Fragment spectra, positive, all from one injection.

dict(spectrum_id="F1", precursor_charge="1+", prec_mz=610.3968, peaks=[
    (97.065,16,"C6H9O+"),
    (141.018,22,"C6H5O4+"),
    (180.102,71,"C10H14NO2+"),
    (194.118,100,"C11H16NO2+"),
    (195.121,17),
    (303.170,16),
    (317.187,15),
    (381.317,24,"C27H41O+"),
    (399.326,47,"C27H43O2+"),
    (417.337,88,"C27H45O3+ (C6H11NO6 lost)")
])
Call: Ion formula C33H56NO9+; adduct and structure open. Class: Steroids and steroid derivatives. Confidence 0.99. Retention 4.7 min.

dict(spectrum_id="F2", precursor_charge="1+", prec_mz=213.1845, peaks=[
    (69.070,45,"C5H9+ (C8H16O2 lost)"),
    (81.070,53,"C6H9+ (C7H16O2 lost)"),
    (83.086,60,"C6H11+ (C7H14O2 lost)"),
    (93.070,38,"C7H9+ (C6H16O2 lost)"),
    (95.086,43,"C7H11+ (C6H14O2 lost)"),
    (97.101,55,"C7H13+ (C6H12O2 lost)"),
    (107.086,50,"C8H11+ (C5H14O2 lost)"),
    (153.055,45),
    (163.148,100,"C12H19+ (CH6O2 lost)"),
    (181.159,64,"C12H21O+ (CH4O lost)")
])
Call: Ion formula C13H25O2+; adduct and structure open. Confidence 1.00. Retention 4.7 min.
Structure candidates for C13H26O3 [M+H-H2O]+, most likely first: methyl 5-hydroxydodecanoate, CCCCCCCC(O)CCCC(=O)OC, p=7%; methyl 10-hydroxydodecanoate, CCC(O)CCCCCCCCC(=O)OC, p=5%; methyl 4-hydroxydodecanoate, CCCCCCCCC(O)CCC(=O)OC, p=3%; other, p=85%

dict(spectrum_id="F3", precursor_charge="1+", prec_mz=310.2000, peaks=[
    (57.070,32,"C4H9+"),
    (85.029,97,"C4H5O2+"),
    (85.065,22,"C5H9O+"),
    (101.060,30,"C5H9O2+"),
    (129.055,24,"C6H9O3+ (C11H19NO lost)"),
    (129.091,58,"C7H13O2+ (C10H15NO2 lost)"),
    (226.144,20,"C12H20NO3+ (C5H8O lost)"),
    (236.165,54,"C14H22NO2+ (C3H6O2 lost)"),
    (292.191,54,"C17H26NO3+ (H2O lost)"),
    (310.201,100,"C17H28NO4+ precursor")
])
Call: Tentative composition C17H28NO4+. Confidence 0.78. Retention 4.7 min.

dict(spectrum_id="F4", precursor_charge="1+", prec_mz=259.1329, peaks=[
    (117.070,3,"C9H9+ (C7H10O3 lost)"),
    (145.065,18,"C10H9O+ (C6H10O2 lost)"),
    (149.060,2,"C9H9O2+ (C7H10O lost)"),
    (163.076,3,"C10H11O2+ (C6H8O lost)"),
    (189.055,28,"C11H9O3+ (C5H10 lost)"),
    (217.086,4,"C13H13O3+ (C3H6 lost)"),
    (217.122,2,"C14H17O2+ (C2H2O lost)"),
    (227.107,3,"C15H15O2+ (CH4O lost)"),
    (245.118,3,"C15H17O3+ (CH2 lost)"),
    (259.133,100,"C16H19O3+ precursor")
])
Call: Ion formula C16H19O3+; adduct and structure open. Confidence 1.00. Retention 4.7 min.

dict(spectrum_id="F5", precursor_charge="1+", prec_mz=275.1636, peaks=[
    (107.086,13,"C8H11+ (C9H12O3 lost)"),
    (135.081,30,"C9H11O+ (C8H12O2 lost)"),
    (163.076,14,"C10H11O2+ (C7H12O lost)"),
    (173.096,26,"C12H13O+ (C5H10O2 lost)"),
    (173.133,16,"C13H17+ (C4H6O3 lost)"),
    (187.112,19,"C13H15O+ (C4H8O2 lost)"),
    (201.128,100,"C14H17O+ (C3H6O2 lost)"),
    (215.144,54,"C15H19O+ (C2H4O2 lost)"),
    (225.128,14,"C16H17O+ (CH6O2 lost)"),
    (243.138,44,"C16H19O2+ (CH4O lost)")
])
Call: Ion formula C17H23O3+; adduct and structure open. Confidence 0.99. Retention 4.8 min.

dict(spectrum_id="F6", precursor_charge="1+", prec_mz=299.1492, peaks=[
    (69.034,72,"C4H5O+"),
    (83.049,25,"C5H7O+"),
    (85.029,29,"C4H5O2+"),
    (107.086,55,"C8H11+ (C7H12O6 lost)"),
    (111.044,24,"C6H7O2+ (C9H16O4 lost)"),
    (129.055,39,"C6H9O3+ (C9H14O3 lost)"),
    (135.081,100,"C9H11O+ (C6H12O5 lost)"),
    (147.065,18,"C6H11O4+ (C9H12O2 lost)"),
    (210.044,19),
    (254.034,22)
])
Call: C15H23O6+; most likely C15H22O6 as [M+H]+. No structure assigned. Confidence 0.94. Retention 4.9 min.
Structure candidates for C15H22O6 [M+H]+, most likely first: Cc1ccc(C2OCC(O)C(C(O)C(O)CO)O2)cc1C, p=14%; Cc1ccc(C2OC(CO)C(O)C(C(O)CO)O2)cc1C, p=11%; Cc1ccc(C2OCC(O)C(C(O)C(O)CO)O2)c(C)c1, p=5%; other, p=70%

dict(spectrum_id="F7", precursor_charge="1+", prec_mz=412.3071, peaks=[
    (60.081,17,"C3H10N+"),
    (81.070,15,"C6H9+"),
    (85.029,24,"C4H5O2+"),
    (93.070,14,"C7H9+"),
    (95.086,17,"C7H11+"),
    (109.101,24,"C8H13+"),
    (121.101,35,"C9H13+"),
    (135.117,20,"C10H15+"),
    (191.180,29,"C14H23+"),
    (412.306,100,"C23H42NO5+ precursor")
])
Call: acylcarnitine; CAR 16:2;O; C23H41NO5; [M+H]+. The places of the oxygens and of any double bond are not determined. Retention 4.9 min.

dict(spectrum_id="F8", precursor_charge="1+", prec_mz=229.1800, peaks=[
    (81.070,16,"C6H9+ (C7H16O3 lost)"),
    (93.070,11,"C7H9+ (C6H16O3 lost)"),
    (95.086,20,"C7H11+ (C6H14O3 lost)"),
    (105.070,20,"C8H9+ (C5H16O3 lost)"),
    (109.101,12,"C8H13+ (C5H12O3 lost)"),
    (119.086,14,"C9H11+ (C4H14O3 lost)"),
    (121.101,58,"C9H13+ (C4H12O3 lost)"),
    (133.101,20,"C10H13+ (C3H12O3 lost)"),
    (161.133,100,"C12H17+ (CH8O3 lost)"),
    (215.165,18,"C12H23O3+ (CH2 lost)")
])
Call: C13H25O3+; most likely C13H24O3 as [M+H]+. No structure assigned. Confidence 0.97. Retention 4.9 min.
Structure candidates for C13H24O3 [M+H]+, most likely first: methyl 11-oxododecanoate, COC(=O)CCCCCCCCCC(C)=O, p=34%; other, p=66%

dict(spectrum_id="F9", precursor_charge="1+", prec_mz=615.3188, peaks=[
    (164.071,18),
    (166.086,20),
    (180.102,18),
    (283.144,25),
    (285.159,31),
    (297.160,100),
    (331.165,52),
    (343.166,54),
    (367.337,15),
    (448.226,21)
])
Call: Unknown. Retention 4.9 min.

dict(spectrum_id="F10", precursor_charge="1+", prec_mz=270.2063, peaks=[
    (55.055,15,"C4H7+"),
    (86.097,100,"C5H12N+ (C10H16O3 lost)"),
    (91.054,11,"C7H7+ (C8H21NO3 lost)"),
    (97.101,18,"C7H13+ (C8H15NO3 lost)"),
    (125.096,7,"C8H13O+ (C7H15NO2 lost)"),
    (146.118,81,"C7H16NO2+ (C8H12O lost)"),
    (209.118,16),
    (210.121,7),
    (210.186,11,"C13H24NO+ (C2H4O2 lost)"),
    (270.207,12,"C15H28NO3+ precursor")
])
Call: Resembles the [M+H]+ spectrum of FA 8:1 amide of leucine (m/z 256.1907); the precursor differs by +CH2. Likely C15H27NO3, observed as [M+H]+. Likely change: one more CH2 (methylated form or homolog). Treat the relationship as a lead only. Retention 4.9 min.

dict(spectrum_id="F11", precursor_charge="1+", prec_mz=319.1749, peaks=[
    (57.070,4,"C4H9+"),
    (101.023,5,"C4H5O3+"),
    (119.034,6,"C4H7O4+"),
    (129.018,100,"C5H5O4+ (C10H22O3 lost)"),
    (139.003,5),
    (143.034,36,"C6H7O4+ (C9H20O3 lost)"),
    (157.014,3),
    (171.029,5,"C7H7O5+ (C8H20O2 lost)"),
    (185.081,54,"C9H13O4+ (C6H14O3 lost)"),
    (217.107,4,"C10H17O5+ (C5H10O2 lost)")
])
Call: C15H27O7+; most likely C15H26O7 as [M+H]+. No structure assigned. Class: Carboxylic acids and derivatives. Confidence 1.00. Retention 4.9 min.
Structure candidates for C15H26O7 [M+H]+, most likely first: CCCCOC(=O)CC(O)(CC(=O)OCCCC)C(=O)OC (in silico), p=12%; CCCCOC(=O)CC(O)(CC(=O)OC)C(=O)OCCCC (in silico), p=7%; CCCCOC(CC(=O)OC)(CC(=O)OCCC)C(=O)OC, p=3%; other, p=78%

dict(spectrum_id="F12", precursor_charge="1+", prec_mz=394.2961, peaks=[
    (57.034,8,"C3H5O+"),
    (60.081,20,"C3H10N+"),
    (69.070,7,"C5H9+"),
    (81.070,8,"C6H9+"),
    (85.029,100,"C4H5O2+"),
    (93.070,9,"C7H9+"),
    (95.086,8,"C7H11+"),
    (107.086,8,"C8H11+"),
    (121.101,7,"C9H13+"),
    (394.296,67,"C23H40NO4+ precursor")
])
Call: Ion formula C23H40NO4+; adduct and structure open. Class: Fatty Acyls. Confidence 1.00. Retention 4.9 min.

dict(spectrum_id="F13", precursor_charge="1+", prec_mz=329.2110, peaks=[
    (81.070,28,"C6H9+"),
    (85.029,100,"C4H5O2+"),
    (95.086,25,"C7H11+"),
    (107.086,48,"C8H11+"),
    (131.086,23,"C10H11+ (C11H18O3 lost)"),
    (189.127,48,"C13H17O+ (C8H12O2 lost)"),
    (201.128,26,"C14H17O+ (C7H12O2 lost)"),
    (269.194,27),
    (297.184,39),
    (329.211,29,"C21H29O3+ precursor")
])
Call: Ion formula C21H29O3+; adduct and structure open. Confidence 0.98. Retention 5.0 min.

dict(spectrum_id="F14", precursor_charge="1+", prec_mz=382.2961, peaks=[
    (59.050,4,"C3H7O+"),
    (81.070,3),
    (87.044,16,"C4H7O2+"),
    (89.060,3),
    (95.086,3),
    (99.044,100,"C5H7O2+"),
    (100.047,2),
    (117.055,2),
    (323.223,2),
    (382.296,21,"C22H40NO4+ precursor")
])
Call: Ion formula C22H40NO4+; adduct and structure open. Confidence 1.00. Retention 5.0 min.

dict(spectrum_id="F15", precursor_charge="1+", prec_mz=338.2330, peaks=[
    (57.070,33,"C4H9+"),
    (85.065,22,"C5H9O+"),
    (129.091,51,"C7H13O2+"),
    (204.139,9,"C13H18NO+ (C6H14O3 lost)"),
    (222.149,15,"C13H20NO2+ (C6H12O2 lost)"),
    (236.165,14,"C14H22NO2+ (C5H10O2 lost)"),
    (254.175,61,"C14H24NO3+ (C5H8O lost)"),
    (306.207,10,"C18H28NO3+ (CH4O lost)"),
    (320.222,45,"C19H30NO3+ (H2O lost)"),
    (338.233,100,"C19H32NO4+ precursor")
])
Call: Ion C19H32NO4+; neutral C19H31NO4, RDBE 5; structure open. Retention 5.0 min.

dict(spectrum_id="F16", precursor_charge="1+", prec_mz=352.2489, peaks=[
    (71.086,17,"C5H11+"),
    (89.060,45),
    (133.086,24),
    (147.081,25,"C10H11O+"),
    (149.096,63,"C10H13O+"),
    (187.112,37,"C13H15O+ (C7H19NO3 lost)"),
    (195.123,25),
    (285.185,32,"C19H25O2+ (CH9NO2 lost)"),
    (317.211,100,"C20H29O3+ (H2O + NH3 lost)"),
    (335.279,18)
])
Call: C20H34NO4+; most likely C20H30O4 as [M+NH4]+. No structure assigned. Confidence 0.98. Retention 5.1 min.

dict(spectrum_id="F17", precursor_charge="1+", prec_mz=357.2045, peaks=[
    (81.070,6,"C6H9+"),
    (93.070,4,"C7H9+"),
    (95.086,6,"C7H11+"),
    (99.044,15,"C5H7O2+"),
    (107.086,6,"C8H11+"),
    (109.101,5,"C8H13+"),
    (121.101,5,"C9H13+"),
    (133.101,6,"C10H13+"),
    (135.117,5,"C10H15+"),
    (357.204,100,"C20H30NaO4+ precursor")
])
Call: C20H30NaO4+; most likely C20H30O4 as [M+Na]+. No structure assigned. Confidence 0.96. Retention 5.2 min.

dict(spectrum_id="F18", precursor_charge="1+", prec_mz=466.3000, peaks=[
    (81.070,17,"C6H9+"),
    (95.086,16,"C7H11+"),
    (107.086,11,"C8H11+"),
    (121.101,13,"C9H13+"),
    (126.022,100,"C2H8NO3S+"),
    (135.117,20,"C10H15+"),
    (208.064,11,"C7H14NO4S+"),
    (323.274,24,"C24H35+ (C2H9NO4S lost)"),
    (341.285,21,"C24H37O+ (C2H7NO3S lost)"),
    (466.298,45,"C26H44NO4S+ precursor")
])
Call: C26H45NO5S, seen as [M+H-H2O]+. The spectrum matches Taurolithocholic acid, CC(CCC(=O)NCCS(=O)(=O)O)C1CCC2C3CCC4CC(O)CCC4(C)C3CCC12C (MSI level 2). Alternative with the same formula: (((7b)-7-hydroxy-24-oxocholan-24-yl)amino)ethanesulfonic acid (CC(CCC(=O)NCCS(=O)(=O)O)C1CCC2C3C(O)CC4CCCCC4(C)C3CCC12C). Retention 5.2 min.

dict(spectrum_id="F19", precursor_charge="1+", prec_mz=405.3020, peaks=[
    (145.102,33,"C11H13+"),
    (149.133,23,"C11H17+"),
    (199.148,11,"C15H19+"),
    (213.164,12,"C16H21+ (C9H20O4 lost)"),
    (215.180,16,"C16H23+ (C9H18O4 lost)"),
    (309.257,100,"C23H33+ (C2H8O4 lost)"),
    (337.253,21,"C24H33O+ (CH8O3 lost)"),
    (355.264,50,"C24H35O2+ (CH6O2 lost)"),
    (369.280,21,"C25H37O2+ (2 H2O lost)"),
    (373.274,27,"C24H37O3+ (CH4O lost)")
])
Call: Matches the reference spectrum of methyl (3alpha)-3-hydroxy-12-oxocholan-24-oate. Formula C25H40O4, ion [M+H]+, structure COC(=O)CCC(C)C1CCC2C3CCC4CC(O)CCC4(C)C3CC(=O)C12C. (Lipids and lipid-like molecules > Steroids and steroid derivatives). Retention 5.3 min.

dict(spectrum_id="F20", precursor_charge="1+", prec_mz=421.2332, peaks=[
    (85.101,1),
    (146.982,40,"C2H5NaO4P+"),
    (184.074,2),
    (203.044,8,"C6H13NaO4P+"),
    (221.055,12,"C6H15NaO5P+"),
    (242.284,2),
    (321.144,27,"C12H27NaO6P+ (C6H12O lost)"),
    (341.265,5,"C18H38NaO4+ (HPO3 lost)"),
    (371.258,2),
    (421.233,100,"C18H39NaO7P+ precursor")
])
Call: C18H39NaO7P+; most likely C18H39O7P as [M+Na]+. No structure assigned. Class: Organic phosphoric acids and derivatives. Confidence 0.98. Retention 5.3 min.
Structure candidates for C18H39O7P [M+Na]+, most likely first: Tri(butoxyethyl)phosphate, CCCCOCCOP(=O)(OCCOCCCC)OCCOCCCC, p=17%; other, p=83%

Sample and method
Source: Homo sapiens
Acquired on: Q Exactive
Preparation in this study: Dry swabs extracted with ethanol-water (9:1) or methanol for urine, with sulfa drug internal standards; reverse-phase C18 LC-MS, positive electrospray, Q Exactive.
This injection: extract: methanol; clinical group: healthy; material: urine; method: C18 positive ESI, Q Exactive
Study: Amerindians UrbanizationGradient
